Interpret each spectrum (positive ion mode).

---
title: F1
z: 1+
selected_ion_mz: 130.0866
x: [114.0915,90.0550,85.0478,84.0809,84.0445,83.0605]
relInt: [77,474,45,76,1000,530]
label: [null,"C3H8NO2+ (loss of C3H4)",null,"C5H10N+ (loss of CH2O2)","C4H6NO+ (loss of C2H6O)",null]
Call: Likely formula C6H11NO2 ([M+H]+, ion C6H12NO2+). (p = 0.97). Retention time: 0.2 min.
Possible structures for C6H11NO2 [M+H]+ (probability): Pipecolic acid, O=C(O)C1CCCCN1 (0.35) | 2-(prop-1-en-2-ylamino)propanoic acid, C=C(C)NC(C)C(=O)O (0.07) | other (0.58)

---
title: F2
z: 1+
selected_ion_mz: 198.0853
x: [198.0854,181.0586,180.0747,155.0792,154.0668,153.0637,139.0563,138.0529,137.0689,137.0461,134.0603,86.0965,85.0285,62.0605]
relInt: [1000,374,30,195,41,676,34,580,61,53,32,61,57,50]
label: ["C6H13N3NaO3+ (precursor)","C6H10N2NaO3+ (loss of NH3)","C6H11N3NaO2+ (loss of H2O)","C5H12N2NaO2+ (loss of HNCO)",null,"C5H10N2NaO2+ (loss of CH3NO)",null,"C5H9NNaO2+ (loss of CH4N2O)","C5H10N2NaO+ (loss of CH3NO2)",null,null,null,null,null]
Call: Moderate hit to Citrulline, C(N)(CCCNC(N)=O)C(=O)O; C6H13N3O3 as [M+Na]+. The formula is firmer than the structure. Retention time: 0.3 min.

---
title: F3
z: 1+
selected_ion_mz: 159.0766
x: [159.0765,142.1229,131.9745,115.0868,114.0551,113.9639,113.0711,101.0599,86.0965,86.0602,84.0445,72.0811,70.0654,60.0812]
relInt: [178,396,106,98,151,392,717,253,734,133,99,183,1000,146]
label: ["C6H11N2O3+ (precursor)",null,null,"C5H11N2O+ (loss of CO2)","C5H8NO2+ (loss of CH3NO)",null,"C5H9N2O+ (loss of CH2O2)","C5H9O2+ (loss of CH2N2O)",null,"C4H8NO+ (loss of C2H3NO2)","C4H6NO+ (loss of C2H5NO2)","C4H10N+ (loss of C2HNO3)","C4H8N+ (loss of C2H3NO3)","C3H10N+ (loss of C3HNO3)"]
Call: Composition C6H11N2O3+; not identified further. May be an in-source fragment. (p = 1.00). Retention time: 0.3 min.

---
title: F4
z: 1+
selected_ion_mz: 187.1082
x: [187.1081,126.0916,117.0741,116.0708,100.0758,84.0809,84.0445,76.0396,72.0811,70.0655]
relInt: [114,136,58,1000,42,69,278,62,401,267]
label: ["C8H15N2O3+ (precursor)","C7H12NO+ (loss of CH3NO2)",null,"C5H10NO2+ (loss of C3H5NO)","C5H10NO+ (loss of C3H5NO2)","C5H10N+ (loss of C3H5NO3)","C4H6NO+ (loss of C4H9NO2)","C2H6NO2+ (loss of C6H9NO)","C4H10N+ (loss of C4H5NO3)","C4H8N+ (loss of C4H7NO3)"]
Call: Likely formula C8H14N2O3 ([M+H]+, ion C8H15N2O3+). (p = 0.95). Retention time: 0.3 min.
Possible structures for C8H14N2O3 [M+H]+ (probability): Alanyl-proline, CC(N)C(=O)N1CCCC1C(=O)O (0.47) | 1-[2-(methylamino)acetyl]pyrrolidine-2-carboxylic acid, CNCC(=O)N1CCCC1C(=O)O (0.04) | other (0.49)

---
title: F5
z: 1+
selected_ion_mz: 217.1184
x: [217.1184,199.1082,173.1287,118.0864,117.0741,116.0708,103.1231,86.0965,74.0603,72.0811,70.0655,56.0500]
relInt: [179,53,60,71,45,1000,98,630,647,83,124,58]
label: ["C9H17N2O4+ (precursor)","C9H15N2O3+ (loss of H2O)","C8H17N2O2+ (loss of CO2)","C5H12NO2+ (loss of C4H5NO2)",null,"C5H10NO2+ (loss of C4H7NO2)","C5H15N2+ (loss of C4H2O4)","C5H12N+ (loss of C4H5NO4)","C3H8NO+ (loss of C6H9NO3)","C4H10N+ (loss of C5H7NO4)","C4H8N+ (loss of C5H9NO4)","C3H6N+ (loss of C6H11NO4)"]
Call: Likely formula C9H16N2O4 ([M+H]+, ion C9H17N2O4+). Class: Carboxylic acids and derivatives. (p = 0.94). Retention time: 0.3 min.
Possible structures for C9H16N2O4 [M+H]+ (probability): H-thr-pro-oh, CC(O)C(N)C(=O)N1CCCC1C(=O)O (0.38) | other (0.62)

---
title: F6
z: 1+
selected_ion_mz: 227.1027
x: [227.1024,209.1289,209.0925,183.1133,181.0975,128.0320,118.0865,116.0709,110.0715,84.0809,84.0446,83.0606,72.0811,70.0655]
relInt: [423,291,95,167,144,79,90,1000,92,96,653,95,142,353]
label: ["C10H15N2O4+ (precursor)",null,"C10H13N2O3+ (loss of H2O)","C9H15N2O2+ (loss of CO2)","C9H13N2O2+ (loss of CH2O2)",null,"C5H12NO2+ (loss of C5H3NO2)","C5H10NO2+ (loss of C5H5NO2)",null,"C5H10N+ (loss of C5H5NO4)","C4H6NO+ (loss of C6H9NO3)","C4H7N2+ (loss of C6H8O4)","C4H10N+ (loss of C6H5NO4)","C4H8N+ (loss of C6H7NO4)"]
Call: Composition C10H15N2O4+; not identified further. (p = 1.00). Retention time: 0.3 min.

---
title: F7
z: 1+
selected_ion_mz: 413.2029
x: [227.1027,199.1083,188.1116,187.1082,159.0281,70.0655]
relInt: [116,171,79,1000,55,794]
label: ["C10H15N2O4+ (loss of C8H14N2O3)","C9H15N2O3+",null,"C8H15N2O3+",null,"C4H8N+"]
Call: Likely formula C18H28N4O7 ([M+H]+, ion C18H29N4O7+). (p = 0.98). Retention time: 0.4 min.
Possible structures for C18H28N4O7 [M+H]+ (probability): CC(NC(=O)C1CCCN1C(=O)C(CCC(=O)O)NC(=O)C1CCCN1)C(=O)O (in silico) (0.20) | other (0.80)

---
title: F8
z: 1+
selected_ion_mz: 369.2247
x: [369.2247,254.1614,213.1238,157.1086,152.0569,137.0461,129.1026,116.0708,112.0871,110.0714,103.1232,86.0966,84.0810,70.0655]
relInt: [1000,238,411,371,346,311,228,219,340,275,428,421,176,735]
label: ["C16H29N6O4+ (precursor)","C11H20N5O2+ (loss of C5H9NO2)","C10H17N2O3+ (loss of C6H12N4O)","C6H13N4O+","C5H6N5O+","C5H5N4O+","C6H13N2O+","C5H10NO2+","C5H10N3+","C5H8N3+","C5H15N2+","C5H12N+","C5H10N+","C4H8N+"]
Call: Tentative composition C16H29N6O4+. (p = 0.80). Retention time: 0.4 min.
Possible structures for C16H28N6O4 [M+H]+ (probability): H-arg-pro-pro-oh sulfate salt, NC(N)=NCCCC(N)C(=O)N1CCCC1C(=O)N1CCCC1C(=O)O (0.40) | Pro-Arg-Pro, N=C(N)NCCCC(NC(=O)C1CCCN1)C(=O)N1CCCC1C(=O)O (0.15) | Pro-Pro-Arg, NC(N)=NCCCC(NC(=O)C1CCCN1C(=O)C1CCCN1)C(=O)O (0.11) | other (0.34)

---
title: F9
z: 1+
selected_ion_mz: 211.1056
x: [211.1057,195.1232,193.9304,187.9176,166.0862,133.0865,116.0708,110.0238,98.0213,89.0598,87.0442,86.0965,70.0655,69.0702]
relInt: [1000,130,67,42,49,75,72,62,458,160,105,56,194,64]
label: ["C8H16N2NaO3+ (precursor)",null,null,null,null,"C6H13O3+ (loss of C2H3N2Na)","C5H10NO2+ (loss of C3H6NNaO)","C5H4NO2+ (loss of C3H12NNaO)","C2H5NNaO2+ (loss of C6H11NO)","C4H9O2+ (loss of C4H7N2NaO)","C4H7O2+ (loss of C4H9N2NaO)","C5H12N+ (loss of C3H4NNaO3)","C4H8N+ (loss of C4H8NNaO3)","C5H9+ (loss of C3H7N2NaO3)"]
Call: Likely formula C8H16N2O3 ([M+Na]+, ion C8H16N2NaO3+). (p = 0.93). Retention time: 0.6 min.

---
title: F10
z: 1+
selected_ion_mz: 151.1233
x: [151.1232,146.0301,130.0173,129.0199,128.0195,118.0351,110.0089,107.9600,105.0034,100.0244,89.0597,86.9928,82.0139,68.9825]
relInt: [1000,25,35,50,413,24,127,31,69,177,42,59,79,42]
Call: Not annotated. Retention time: 0.7 min.

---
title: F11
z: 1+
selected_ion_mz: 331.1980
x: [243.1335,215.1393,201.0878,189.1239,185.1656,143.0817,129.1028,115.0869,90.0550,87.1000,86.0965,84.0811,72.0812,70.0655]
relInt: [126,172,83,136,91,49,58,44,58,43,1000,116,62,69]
label: ["C11H19N2O4+ (loss of C3H8N2O)","C10H19N2O3+ (loss of C4H8N2O2)","C8H13N2O4+ (loss of C6H14N2O)","C8H17N2O3+ (loss of C6H10N2O2)","C10H21N2O+ (loss of C4H6N2O4)","C6H11N2O2+ (loss of C8H16N2O3)","C6H13N2O+","C5H11N2O+","C3H8NO2+",null,"C5H12N+","C5H10N+","C4H10N+","C4H8N+"]
Call: Likely formula C14H26N4O5 ([M+H]+, ion C14H27N4O5+). (p = 0.96). Retention time: 0.7 min.

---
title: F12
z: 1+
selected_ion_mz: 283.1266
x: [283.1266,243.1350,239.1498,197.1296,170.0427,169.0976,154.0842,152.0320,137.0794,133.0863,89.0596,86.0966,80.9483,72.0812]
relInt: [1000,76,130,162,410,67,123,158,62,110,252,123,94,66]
label: ["C11H20N2NaO5+ (precursor)","C11H19N2O4+ (loss of HNaO)",null,"C10H17N2O2+ (loss of CH3NaO3)","C5H9NNaO4+ (loss of C6H11NO)","C8H13N2O2+ (loss of C3H7NaO3)","C6H13NNaO2+ (loss of C5H7NO3)","C5H7NNaO3+ (loss of C6H13NO2)",null,"C6H13O3+ (loss of C5H7N2NaO2)","C4H9O2+ (loss of C7H11N2NaO3)","C5H12N+ (loss of C6H8NNaO5)",null,"C4H10N+"]
Call: Likely formula C11H20N2O5 ([M+Na]+, ion C11H20N2NaO5+). Class: Carboxylic acids and derivatives. (p = 0.94). Retention time: 0.7 min.

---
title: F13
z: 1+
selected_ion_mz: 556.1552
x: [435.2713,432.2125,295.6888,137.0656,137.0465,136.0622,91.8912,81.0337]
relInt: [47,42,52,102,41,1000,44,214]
label: [null,null,null,null,"C5H5N4O+","C5H6N5+",null,"C5H5O+"]
Call: Likely formula C20H26N7O10P ([M+H]+, ion C20H27N7O10P+). (p = 0.94). Retention time: 0.7 min.
Possible structures for C20H26N7O10P [M+H]+ (probability): Cc1cn(C2CC(OP(=O)(O)OCC3OC(n4cnc5c(N)ncnc54)CC3O)C(CO)O2)c(=O)[nH]c1=O (0.47) | Cc1cn(C2CC(O)C(COP(=O)(O)OC3CC(n4cnc5c(N)ncnc54)OC3CO)O2)c(=O)[nH]c1=O (0.10) | Cc1cn(C2CC(OP(=O)(O)OC3CC(n4cnc5c(N)ncnc54)OC3CO)C(CO)O2)c(=O)[nH]c1=O (in silico) (0.03) | other (0.40)

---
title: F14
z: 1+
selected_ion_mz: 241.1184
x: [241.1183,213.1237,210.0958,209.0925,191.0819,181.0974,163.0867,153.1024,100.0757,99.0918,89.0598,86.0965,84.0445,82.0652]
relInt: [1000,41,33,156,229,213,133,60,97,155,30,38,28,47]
label: ["C11H17N2O4+ (precursor)","C10H17N2O3+ (loss of CO)",null,"C10H13N2O3+ (loss of CH4O)","C10H11N2O2+ (loss of CH6O2)","C9H13N2O2+ (loss of C2H4O2)","C9H11N2O+ (loss of C2H6O3)","C8H13N2O+ (loss of C3H4O3)","C5H10NO+ (loss of C6H7NO3)","C5H11N2+ (loss of C6H6O4)","C4H9O2+ (loss of C7H8N2O2)","C5H12N+ (loss of C6H5NO4)","C4H6NO+ (loss of C7H11NO3)","C5H8N+ (loss of C6H9NO4)"]
Call: Composition C11H17N2O4+; not identified further. (p = 0.99). Retention time: 0.8 min.

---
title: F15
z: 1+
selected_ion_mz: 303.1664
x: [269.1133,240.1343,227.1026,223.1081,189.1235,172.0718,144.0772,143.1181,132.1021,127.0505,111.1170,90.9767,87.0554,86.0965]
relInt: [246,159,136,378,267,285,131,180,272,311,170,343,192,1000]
label: [null,"C11H18N3O3+ (loss of CH5NO2)","C10H15N2O4+ (loss of C2H8N2O)","C11H15N2O3+ (loss of CH8N2O2)","C8H17N2O3+ (loss of C4H6N2O2)","C6H10N3O3+ (loss of C6H13NO2)","C5H10N3O2+ (loss of C7H13NO3)","C7H15N2O+ (loss of C5H8N2O4)","C6H14NO2+ (loss of C6H9N3O3)","C5H7N2O2+ (loss of C7H16N2O3)","C8H15+ (loss of C4H8N4O5)",null,"C3H7N2O+","C5H12N+"]
Call: Likely formula C12H22N4O5 ([M+H]+, ion C12H23N4O5+). (p = 0.95). Retention time: 0.8 min.
Possible structures for C12H22N4O5 [M+H]+ (probability): Asn-Gly-Ile, CCC(C)C(NC(=O)CNC(=O)C(N)CC(N)=O)C(=O)O (0.11) | Asn-Gly-Leu, CC(C)CC(NC(=O)CNC(=O)C(N)CC(N)=O)C(=O)O (0.06) | other (0.83)

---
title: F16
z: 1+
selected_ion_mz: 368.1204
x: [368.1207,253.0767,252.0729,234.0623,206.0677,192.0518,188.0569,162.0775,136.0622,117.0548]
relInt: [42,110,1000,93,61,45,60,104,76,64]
label: ["C14H18N5O7+ (precursor)",null,"C9H10N5O4+ (loss of C5H8O3)","C9H8N5O3+ (loss of C5H10O4)","C8H8N5O2+ (loss of C6H10O5)","C7H6N5O2+ (loss of C7H12O5)","C8H6N5O+ (loss of C6H12O6)","C7H8N5+","C5H6N5+","C5H9O3+"]
Call: Likely formula C14H17N5O7 ([M+H]+, ion C14H18N5O7+). Class: Purine nucleosides. (p = 1.00). Retention time: 0.9 min.
Possible structures for C14H17N5O7 [M+H]+ (probability): O=C(O)CC(Nc1ncnc2c1ncn2C1CC(O)C(CO)O1)C(=O)O (in silico) (0.21) | other (0.79)

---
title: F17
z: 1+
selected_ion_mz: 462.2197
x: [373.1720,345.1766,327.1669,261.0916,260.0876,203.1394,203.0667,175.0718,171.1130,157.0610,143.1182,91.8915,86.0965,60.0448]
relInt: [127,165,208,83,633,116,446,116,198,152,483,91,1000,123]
label: ["C15H25N4O7+ (loss of C3H7NO2)","C14H25N4O6+ (loss of C4H7NO3)","C14H23N4O5+ (loss of C4H9NO4)",null,"C9H14N3O6+","C9H19N2O3+","C7H11N2O5+","C6H11N2O4+","C8H15N2O2+","C6H9N2O3+","C7H15N2O+",null,"C5H12N+","C2H6NO+"]
Call: Likely formula C18H31N5O9 ([M+H]+, ion C18H32N5O9+). (p = 0.98). Retention time: 0.9 min.

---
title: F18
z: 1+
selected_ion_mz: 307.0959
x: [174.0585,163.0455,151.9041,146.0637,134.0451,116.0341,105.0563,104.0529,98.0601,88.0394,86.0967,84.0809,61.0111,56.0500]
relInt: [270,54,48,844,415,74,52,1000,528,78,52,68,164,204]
label: ["C7H12NO2S+ (loss of C4H7NO4)",null,null,"C6H12NOS+ (loss of C5H7NO5)","C4H8NO4+ (loss of C7H11NO2S)","C4H6NO3+ (loss of C7H13NO3S)",null,"C4H10NS+","C5H8NO+","C3H6NO2+","C5H12N+","C5H10N+","C2H5S+","C3H6N+"]
Call: Likely formula C11H18N2O6S ([M+H]+, ion C11H19N2O6S+). (p = 0.98). Retention time: 0.9 min.
Possible structures for C11H18N2O6S [M+H]+ (probability): CSCCC(NC(C)=O)C(=O)NC(CC(=O)O)C(=O)O (in silico) (0.23) | other (0.77)

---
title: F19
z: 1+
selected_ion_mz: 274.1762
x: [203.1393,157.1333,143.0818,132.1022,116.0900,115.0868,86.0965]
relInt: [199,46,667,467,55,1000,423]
label: ["C9H19N2O3+ (loss of C3H5NO)","C8H17N2O+ (loss of C4H7NO3)","C6H11N2O2+ (loss of C6H13NO2)","C6H14NO2+ (loss of C6H10N2O2)",null,"C5H11N2O+ (loss of C7H13NO3)",null]
Call: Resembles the [M+H]+ spectrum of Ala-Ala-Ala (CC(N)C(=O)NC(C)C(=O)NC(C)C(=O)O, m/z 232.1292); the precursor differs by +C3H6. Likely C12H23N3O4, observed as [M+H]+. The scaffold is a hypothesis. Retention time: 1.0 min.

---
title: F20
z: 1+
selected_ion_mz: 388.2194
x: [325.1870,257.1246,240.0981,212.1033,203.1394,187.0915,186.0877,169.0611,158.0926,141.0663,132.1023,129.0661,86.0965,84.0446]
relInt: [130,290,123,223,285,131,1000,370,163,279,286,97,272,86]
label: ["C15H25N4O4+ (loss of CH5NO2)","C10H17N4O4+ (loss of C6H13NO2)","C10H14N3O4+ (loss of C6H16N2O2)","C9H14N3O3+ (loss of C7H16N2O3)","C9H19N2O3+ (loss of C7H11N3O3)",null,"C7H12N3O3+","C7H9N2O3+","C6H12N3O2+","C6H9N2O2+","C6H14NO2+","C5H9N2O2+","C5H12N+","C4H6NO+"]
Call: Likely formula C16H29N5O6 ([M+H]+, ion C16H30N5O6+). (p = 0.99). Retention time: 1.0 min.

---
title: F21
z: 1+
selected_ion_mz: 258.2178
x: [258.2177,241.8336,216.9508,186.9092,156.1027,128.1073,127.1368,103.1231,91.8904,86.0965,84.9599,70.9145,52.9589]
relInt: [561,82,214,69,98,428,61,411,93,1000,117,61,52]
label: ["C13H28N3O2+ (precursor)",null,null,null,"C8H14NO2+ (loss of C5H14N2)","C7H14NO+ (loss of C6H14N2O)",null,"C5H15N2+ (loss of C8H13NO2)",null,"C5H12N+ (loss of C8H16N2O2)",null,null,null]
Call: Likely formula C13H27N3O2 ([M+H]+, ion C13H28N3O2+). (p = 0.96). Retention time: 1.2 min.
Possible structures for C13H27N3O2 [M+H]+ (probability): CC(=O)NC(CC(C)C)C(=O)NCCCCCN (in silico) (0.10) | CCC(C)C(NC(C)=O)C(=O)NCCCCCN (in silico) (0.08) | other (0.82)

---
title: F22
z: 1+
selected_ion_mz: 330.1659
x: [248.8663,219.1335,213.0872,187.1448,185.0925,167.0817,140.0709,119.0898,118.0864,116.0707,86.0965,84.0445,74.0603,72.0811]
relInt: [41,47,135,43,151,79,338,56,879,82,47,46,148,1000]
label: [null,"C9H19N2O4+ (loss of C5H5NO2)","C9H13N2O4+ (loss of C5H11NO2)","C9H19N2O2+ (loss of C5H5NO4)","C8H13N2O3+ (loss of C6H11NO3)","C8H11N2O2+ (loss of C6H13NO4)","C7H10NO2+ (loss of C7H14N2O4)",null,"C5H12NO2+","C5H10NO2+","C5H12N+","C4H6NO+","C3H8NO+","C4H10N+"]
Call: Composition C14H24N3O6+; not identified further. (p = 0.93). Retention time: 1.3 min.

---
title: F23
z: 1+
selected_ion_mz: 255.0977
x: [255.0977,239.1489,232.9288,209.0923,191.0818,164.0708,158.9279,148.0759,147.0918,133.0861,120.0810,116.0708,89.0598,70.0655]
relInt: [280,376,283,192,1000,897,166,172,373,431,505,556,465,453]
label: ["C11H15N2O5+ (precursor)",null,null,"C10H13N2O3+ (loss of CH2O2)","C10H11N2O2+ (loss of CH2O2 + H2O)","C9H10NO2+ (loss of C2H5NO3)",null,"C9H10NO+ (loss of C2H5NO4)","C9H11N2+ (loss of C2H4O5)",null,"C8H10N+ (loss of C3H5NO5)","C5H10NO2+ (loss of C6H5NO3)","C4H9O2+ (loss of C7H6N2O3)","C4H8N+ (loss of C7H7NO5)"]
Call: Composition C11H15N2O5+; not identified further. (p = 0.99). Retention time: 1.3 min.

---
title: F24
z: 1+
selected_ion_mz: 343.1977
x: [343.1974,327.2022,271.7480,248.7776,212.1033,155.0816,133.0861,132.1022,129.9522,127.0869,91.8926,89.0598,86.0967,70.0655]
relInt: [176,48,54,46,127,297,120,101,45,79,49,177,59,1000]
label: ["C15H27N4O5+ (precursor)",null,null,null,"C9H14N3O3+ (loss of C6H13NO2)","C7H11N2O2+ (loss of C8H16N2O3)","C6H13O3+","C6H14NO2+",null,"C6H11N2O+",null,"C4H9O2+","C5H12N+","C4H8N+"]
Call: Likely formula C15H26N4O5 ([M+H]+, ion C15H27N4O5+). (p = 0.97). Retention time: 1.4 min.

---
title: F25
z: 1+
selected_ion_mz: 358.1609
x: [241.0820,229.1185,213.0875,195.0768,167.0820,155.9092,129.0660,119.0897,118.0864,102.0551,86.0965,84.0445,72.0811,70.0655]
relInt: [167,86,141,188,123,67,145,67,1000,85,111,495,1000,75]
label: ["C10H13N2O5+ (loss of C5H11NO2)","C10H17N2O4+ (loss of C5H7NO3)","C9H13N2O4+ (loss of C6H11NO3)","C9H11N2O3+ (loss of C6H13NO4)","C8H11N2O2+ (loss of C7H13NO5)",null,"C5H9N2O2+",null,"C5H12NO2+","C4H8NO2+","C5H12N+","C4H6NO+","C4H10N+","C4H8N+"]
Call: Composition C15H24N3O7+; not identified further. (p = 1.00). Retention time: 1.5 min.

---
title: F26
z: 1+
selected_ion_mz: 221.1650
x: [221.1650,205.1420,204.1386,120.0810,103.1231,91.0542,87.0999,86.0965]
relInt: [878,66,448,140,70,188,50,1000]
label: ["C13H21N2O+ (precursor)",null,"C13H18NO+ (loss of NH3)","C8H10N+ (loss of C5H11NO)","C5H15N2+ (loss of C8H6O)","C7H7+ (loss of C6H14N2O)",null,"C5H12N+ (loss of C8H9NO)"]
Call: Likely formula C13H20N2O ([M+H]+, ion C13H21N2O+). (p = 0.99). Retention time: 1.9 min.
Possible structures for C13H20N2O [M+H]+ (probability): N-(5-aminopentyl)-2-phenylacetamide, NCCCCCNC(=O)Cc1ccccc1 (in silico) (0.23) | other (0.77)

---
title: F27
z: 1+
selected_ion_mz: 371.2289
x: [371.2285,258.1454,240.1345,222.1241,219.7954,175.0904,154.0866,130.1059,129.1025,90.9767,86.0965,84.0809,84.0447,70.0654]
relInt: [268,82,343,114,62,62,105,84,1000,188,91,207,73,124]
label: ["C17H31N4O5+ (precursor)","C11H20N3O4+ (loss of C6H11NO)","C11H18N3O3+ (loss of C6H13NO2)","C11H16N3O2+ (loss of C6H15NO3)",null,null,"C8H12NO2+",null,"C6H13N2O+",null,"C5H12N+","C5H10N+","C4H6NO+","C4H8N+"]
Call: Composition C17H31N4O5+; not identified further. (p = 1.00). Retention time: 1.9 min.
Possible structures (probability): Glu-Lys-Leu, CC(C)CC(NC(=O)C(CCCCN)NC(=O)C(N)CCC(=O)O)C(=O)O as [M+H-H2O]+ (0.06) | CC(C)CC(NC(=O)C(CCCCN)NC(=O)C1CCC(=O)N1)C(=O)O as [M+H]+ (in silico) (0.04) | Glu-Lys-Ile, CCC(C)C(NC(=O)C(CCCCN)NC(=O)C(N)CCC(=O)O)C(=O)O as [M+H-H2O]+ (0.04) | other (0.86)

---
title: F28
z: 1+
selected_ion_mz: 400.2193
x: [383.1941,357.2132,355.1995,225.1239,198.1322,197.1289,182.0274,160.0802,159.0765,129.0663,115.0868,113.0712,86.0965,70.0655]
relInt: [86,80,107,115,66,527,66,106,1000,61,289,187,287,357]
label: ["C17H27N4O6+ (loss of NH3)","C16H29N4O5+ (loss of HNCO)",null,"C11H17N2O3+ (loss of C6H13N3O3)",null,"C10H17N2O2+",null,null,"C6H11N2O3+","C5H9N2O2+","C5H11N2O+","C5H9N2O+","C5H12N+","C4H8N+"]
Call: Likely formula C17H29N5O6 ([M+H]+, ion C17H30N5O6+). (p = 0.93). Retention time: 1.9 min.
Possible structures for C17H29N5O6 [M+H]+ (probability): CC(C)CC(NC(=O)C1CCC(=O)N1)C(=O)NC(CCCNC(N)=O)C(=O)O (in silico) (0.15) | CCC(C)C(NC(=O)C1CCC(=O)N1)C(=O)NC(CCCNC(N)=O)C(=O)O (in silico) (0.06) | other (0.79)

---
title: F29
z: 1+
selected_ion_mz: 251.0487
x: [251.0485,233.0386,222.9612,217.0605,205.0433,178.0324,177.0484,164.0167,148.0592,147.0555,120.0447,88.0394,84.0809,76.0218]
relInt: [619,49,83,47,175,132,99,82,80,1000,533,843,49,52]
label: ["C11H11N2O3S+ (precursor)","C11H9N2O2S+ (loss of H2O)",null,"C11H9N2O3+ (loss of H2S)","C10H9N2OS+ (loss of CH2O2)","C9H8NOS+ (loss of C2H3NO2)","C9H9N2S+ (loss of C2H2O3)","C8H6NOS+ (loss of C3H5NO2)",null,"C8H7N2O+ (loss of C3H4O2S)","C7H6NO+ (loss of C4H5NO2S)","C3H6NO2+ (loss of C8H5NOS)",null,"C2H6NS+ (loss of C9H5NO3)"]
Call: Likely formula C11H10N2O3S ([M+H]+, ion C11H11N2O3S+). (p = 0.97). Retention time: 2.0 min.
Possible structures for C11H10N2O3S [M+H]+ (probability): O=C(O)C1CSC2(N1)C(=O)Nc1ccccc12 (0.26) | O=C(O)C1CSC2Nc3ccccc3C(=O)N21 (in silico) (0.09) | other (0.65)

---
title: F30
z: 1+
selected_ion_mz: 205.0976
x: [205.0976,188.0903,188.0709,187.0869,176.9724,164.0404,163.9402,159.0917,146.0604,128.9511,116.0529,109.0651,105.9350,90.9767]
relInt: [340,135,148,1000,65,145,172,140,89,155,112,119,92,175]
label: ["C11H13N2O2+ (precursor)",null,"C11H10NO2+ (loss of NH3)","C11H11N2O+ (loss of H2O)",null,null,null,"C10H11N2+ (loss of CH2O2)","C9H8NO+ (loss of C2H5NO)",null,null,"C7H9O+ (loss of C4H4N2O)",null,null]
Call: Composition C11H13N2O2+; not identified further. (p = 0.97). Retention time: 2.0 min.

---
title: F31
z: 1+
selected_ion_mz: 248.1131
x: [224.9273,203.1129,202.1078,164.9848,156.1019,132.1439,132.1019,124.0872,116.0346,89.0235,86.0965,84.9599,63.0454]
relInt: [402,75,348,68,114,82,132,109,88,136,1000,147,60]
label: [null,null,"C9H16NO4+ (loss of CH2O2)",null,"C8H14NO2+ (loss of C2H4O4)",null,"C6H14NO2+ (loss of C4H4O4)",null,"C4H6NO3+ (loss of C6H12O3)","C3H5O3+ (loss of C7H13NO3)","C5H12N+ (loss of C5H6O6)",null,null]
Call: Likely formula C10H17NO6 ([M+H]+, ion C10H18NO6+). Class: Carboxylic acids and derivatives. (p = 0.94). Retention time: 2.0 min.

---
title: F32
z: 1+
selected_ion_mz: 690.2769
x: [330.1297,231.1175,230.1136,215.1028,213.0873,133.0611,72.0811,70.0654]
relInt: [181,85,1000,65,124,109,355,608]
label: ["C13H20N3O7+",null,"C9H16N3O4+","C9H15N2O4+","C9H13N2O4+","C4H9N2O3+","C4H10N+","C4H8N+"]
Call: Composition C27H44N7O12S+; not identified further. (p = 0.98). Retention time: 2.0 min.

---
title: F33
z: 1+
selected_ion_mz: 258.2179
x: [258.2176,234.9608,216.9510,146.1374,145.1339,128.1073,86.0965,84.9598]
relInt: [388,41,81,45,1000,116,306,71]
label: ["C13H28N3O2+ (precursor)",null,null,null,"C7H17N2O+ (loss of C6H11NO)","C7H14NO+ (loss of C6H14N2O)","C5H12N+ (loss of C8H16N2O2)",null]
Call: Likely formula C13H27N3O2 ([M+H]+, ion C13H28N3O2+). Class: Carboxylic acids and derivatives. (p = 0.94). Retention time: 2.0 min.
Possible structures for C13H27N3O2 [M+H]+ (probability): CCC(C)C(N)C(=O)NCCCCCNC(C)=O (in silico) (0.19) | CC(=O)NCCCCCNC(=O)C(N)CC(C)C (in silico) (0.03) | other (0.78)

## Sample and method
Organism: Homo sapiens
Acquired on: Q Exactive
Study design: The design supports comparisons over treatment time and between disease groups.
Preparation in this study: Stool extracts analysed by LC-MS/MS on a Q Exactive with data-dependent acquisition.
Clinical group: ulcerative colitis
Time: week 2
Material: feces
Data set: Untargeted Metabolomics Samples UCSD
Tags: untargeted metabolomics, LCMS
